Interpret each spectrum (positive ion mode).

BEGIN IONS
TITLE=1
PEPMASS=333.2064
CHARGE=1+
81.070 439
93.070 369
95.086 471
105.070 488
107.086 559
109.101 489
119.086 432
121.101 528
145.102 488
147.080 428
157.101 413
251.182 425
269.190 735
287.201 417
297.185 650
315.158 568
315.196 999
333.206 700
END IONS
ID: C20H29O4+; most likely C20H28O4 as [M+H]+. No structure assigned. RT 521 s.
Possible structures for C20H28O4 [M+H]+ (probability): CC(C)(O)c1ccc2c(c1)C(O)CC1C(C)(C(=O)O)CCCC21C: 10%; not listed: 90%
Peak assignments: 333.206 C20H29O4+ precursor; 315.196 C20H27O3+ loss of H2O; 297.185 C20H25O2+ loss of 2 H2O; 287.201 C19H27O2+ loss of CH2O2; 269.190 C19H25O+ loss of CH2O2 + H2O; 157.101 C12H13+; 147.080 C10H11O+; 145.102 C11H13+; 121.101 C9H13+; 119.086 C9H11+; 109.101 C8H13+; 107.086 C8H11+; 105.070 C8H9+; 95.086 C7H11+; 93.070 C7H9+; 81.070 C6H9+

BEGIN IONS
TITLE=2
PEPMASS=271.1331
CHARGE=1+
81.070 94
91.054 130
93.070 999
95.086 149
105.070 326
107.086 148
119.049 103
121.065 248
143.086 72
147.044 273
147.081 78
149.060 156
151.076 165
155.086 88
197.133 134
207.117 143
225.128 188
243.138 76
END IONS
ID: Composition C17H19O3+; not identified further. RT 522 s.
Peak assignments: 243.138 C16H19O2+ loss of CO; 225.128 C16H17O+ loss of CH2O2; 207.117 C16H15+ loss of CH2O2 + H2O; 197.133 C15H17+ loss of C2H2O3; 155.086 C12H11+; 151.076 C9H11O2+; 149.060 C9H9O2+; 147.081 C10H11O+; 147.044 C9H7O2+; 143.086 C11H11+; 121.065 C8H9O+; 119.049 C8H7O+; 107.086 C8H11+; 105.070 C8H9+; 95.086 C7H11+; 93.070 C7H9+; 91.054 C7H7+; 81.070 C6H9+

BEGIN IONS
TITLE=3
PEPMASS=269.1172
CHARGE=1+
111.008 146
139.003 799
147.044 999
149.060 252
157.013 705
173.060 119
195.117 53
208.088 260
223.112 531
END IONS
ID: Composition C17H17O3+; not identified further. RT 522 s.
Peak assignments: 223.112 C16H15O+ loss of CH2O2; 208.088 C15H12O+•; 195.117 C15H15+ loss of C2H2O3; 173.060 C11H9O2+ loss of C6H8O; 149.060 C9H9O2+; 147.044 C9H7O2+; 111.008 C5H3O3+

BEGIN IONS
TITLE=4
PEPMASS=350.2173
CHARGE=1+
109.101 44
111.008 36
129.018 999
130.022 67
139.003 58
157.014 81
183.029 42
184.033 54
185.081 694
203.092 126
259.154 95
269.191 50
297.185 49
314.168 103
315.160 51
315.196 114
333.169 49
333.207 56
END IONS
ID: C16H32NO7+; most likely C16H28O7 as [M+NH4]+. No structure assigned. RT 523 s.
Peak assignments: 259.154 C13H23O5+ loss of C3H9NO2; 203.092 C9H15O5+; 185.081 C9H13O4+; 183.029 C8H7O5+; 157.014 C6H5O5+; 129.018 C5H5O4+; 109.101 C8H13+

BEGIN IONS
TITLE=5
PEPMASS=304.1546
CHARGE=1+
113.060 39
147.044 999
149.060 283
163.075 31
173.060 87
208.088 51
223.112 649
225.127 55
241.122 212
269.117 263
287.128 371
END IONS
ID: C17H22NO4+; most likely C17H18O4 as [M+NH4]+. No structure assigned. RT 526 s.
Peak assignments: 287.128 C17H19O4+ loss of NH3; 269.117 C17H17O3+ loss of H2O + NH3; 241.122 C16H17O2+ loss of CH5NO2; 225.127 C16H17O+ loss of CH5NO3; 223.112 C16H15O+ loss of CH7NO3; 173.060 C11H9O2+; 149.060 C9H9O2+; 147.044 C9H7O2+

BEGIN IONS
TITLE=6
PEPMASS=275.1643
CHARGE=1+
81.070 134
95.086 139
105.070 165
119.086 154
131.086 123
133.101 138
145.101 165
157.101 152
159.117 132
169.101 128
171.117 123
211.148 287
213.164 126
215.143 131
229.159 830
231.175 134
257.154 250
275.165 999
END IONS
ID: Level 3: related to the [M+H]+ ion of Damsin, C=C1C(=O)OC2C1CCC(C)C1CCC(=O)C12C, with +C2H2 (+26.0157 Da). That gives C17H22O3 ([M+H]+). Most simply C2H2 more (two carbons and a double bond), position undetermined. The link is tentative. RT 528 s.
Peak assignments: 275.165 C17H23O3+ precursor; 257.154 C17H21O2+ loss of H2O; 229.159 C16H21O+ loss of CH2O2; 215.143 C15H19O+ loss of C2H4O2; 213.164 C16H21+ loss of CH2O3; 211.148 C16H19+ loss of CH2O2 + H2O; 171.117 C13H15+; 169.101 C13H13+; 159.117 C12H15+; 157.101 C12H13+; 145.101 C11H13+; 133.101 C10H13+; 131.086 C10H11+; 119.086 C9H11+; 105.070 C8H9+; 95.086 C7H11+; 81.070 C6H9+

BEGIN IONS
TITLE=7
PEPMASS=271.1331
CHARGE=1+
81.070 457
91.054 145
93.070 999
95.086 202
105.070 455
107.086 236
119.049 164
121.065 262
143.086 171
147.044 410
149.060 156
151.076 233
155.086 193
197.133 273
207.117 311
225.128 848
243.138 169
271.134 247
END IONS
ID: Composition C17H19O3+; not identified further. RT 529 s.
Peak assignments: 271.134 C17H19O3+ precursor; 243.138 C16H19O2+ loss of CO; 225.128 C16H17O+ loss of CH2O2; 207.117 C16H15+ loss of CH2O2 + H2O; 197.133 C15H17+ loss of C2H2O3; 155.086 C12H11+; 151.076 C9H11O2+; 149.060 C9H9O2+; 147.044 C9H7O2+; 143.086 C11H11+; 121.065 C8H9O+; 119.049 C8H7O+; 107.086 C8H11+; 105.070 C8H9+; 95.086 C7H11+; 93.070 C7H9+; 91.054 C7H7+; 81.070 C6H9+

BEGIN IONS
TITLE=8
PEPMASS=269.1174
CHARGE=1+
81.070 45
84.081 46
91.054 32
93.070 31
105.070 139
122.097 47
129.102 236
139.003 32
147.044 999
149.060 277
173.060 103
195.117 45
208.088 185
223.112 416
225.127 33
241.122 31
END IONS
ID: The ion is best explained as C17H17O3+. Possibly an in-source product of scan 5. RT 529 s.
Peak assignments: 223.112 C16H15O+ loss of CH2O2; 208.088 C15H12O+•; 195.117 C15H15+ loss of C2H2O3; 173.060 C11H9O2+ loss of C6H8O; 149.060 C9H9O2+; 147.044 C9H7O2+; 105.070 C8H9+; 81.070 C6H9+

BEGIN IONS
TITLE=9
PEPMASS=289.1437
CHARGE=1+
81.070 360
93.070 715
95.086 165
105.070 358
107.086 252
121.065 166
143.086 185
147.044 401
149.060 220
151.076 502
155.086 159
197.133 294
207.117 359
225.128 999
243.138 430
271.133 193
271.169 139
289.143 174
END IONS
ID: Composition C17H21O4+; not identified further. RT 530 s.
Peak assignments: 289.143 C17H21O4+ precursor; 271.133 C17H19O3+ loss of H2O; 243.138 C16H19O2+ loss of CH2O2; 225.128 C16H17O+ loss of CH2O2 + H2O; 207.117 C16H15+ loss of CH6O4; 197.133 C15H17+ loss of C2H4O4; 155.086 C12H11+; 151.076 C9H11O2+; 149.060 C9H9O2+; 147.044 C9H7O2+; 143.086 C11H11+; 121.065 C8H9O+; 107.086 C8H11+; 105.070 C8H9+; 95.086 C7H11+; 93.070 C7H9+; 81.070 C6H9+

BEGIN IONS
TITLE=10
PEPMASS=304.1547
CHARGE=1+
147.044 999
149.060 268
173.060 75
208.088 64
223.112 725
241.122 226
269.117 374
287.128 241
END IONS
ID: Composition C17H22NO4+; not identified further. RT 532 s.
Peak assignments: 287.128 C17H19O4+ loss of NH3; 269.117 C17H17O3+ loss of H2O + NH3; 241.122 C16H17O2+ loss of CH5NO2; 223.112 C16H15O+ loss of CH7NO3; 173.060 C11H9O2+; 149.060 C9H9O2+; 147.044 C9H7O2+

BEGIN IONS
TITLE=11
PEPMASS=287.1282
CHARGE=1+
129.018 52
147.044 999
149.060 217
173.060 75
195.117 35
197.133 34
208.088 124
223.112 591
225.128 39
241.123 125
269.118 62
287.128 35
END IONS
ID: Best ion formula, uncertain: C17H19O4+. Possibly formed in the source. RT 533 s.
Peak assignments: 287.128 C17H19O4+ precursor; 269.118 C17H17O3+ loss of H2O; 241.123 C16H17O2+ loss of CH2O2; 223.112 C16H15O+ loss of CH2O2 + H2O; 208.088 C15H12O+•; 173.060 C11H9O2+; 149.060 C9H9O2+; 147.044 C9H7O2+; 129.018 C5H5O4+

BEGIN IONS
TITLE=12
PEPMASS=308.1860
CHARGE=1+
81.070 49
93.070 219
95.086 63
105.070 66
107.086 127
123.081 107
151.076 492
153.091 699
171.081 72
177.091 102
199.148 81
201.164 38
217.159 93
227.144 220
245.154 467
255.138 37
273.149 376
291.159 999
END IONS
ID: C17H26NO4+; most likely C17H22O4 as [M+NH4]+. No structure assigned. RT 533 s.
Peak assignments: 291.159 C17H23O4+ loss of NH3; 273.149 C17H21O3+ loss of H2O + NH3; 245.154 C16H21O2+ loss of CH5NO2; 227.144 C16H19O+ loss of CH7NO3; 217.159 C15H21O+ loss of C2H5NO3; 199.148 C15H19+; 177.091 C11H13O2+; 153.091 C9H13O2+; 151.076 C9H11O2+; 123.081 C8H11O+; 107.086 C8H11+; 105.070 C8H9+; 95.086 C7H11+; 93.070 C7H9+; 81.070 C6H9+

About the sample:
Source given for the study: environmental samples
Acquired on: Q Exactive
Study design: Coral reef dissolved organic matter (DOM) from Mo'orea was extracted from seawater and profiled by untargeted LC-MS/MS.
Method: Q Exactive LC-MS/MS, PPL extract
Setting: coral reef, Mo'orea
Material: seawater DOM (PPL extract)
Dataset: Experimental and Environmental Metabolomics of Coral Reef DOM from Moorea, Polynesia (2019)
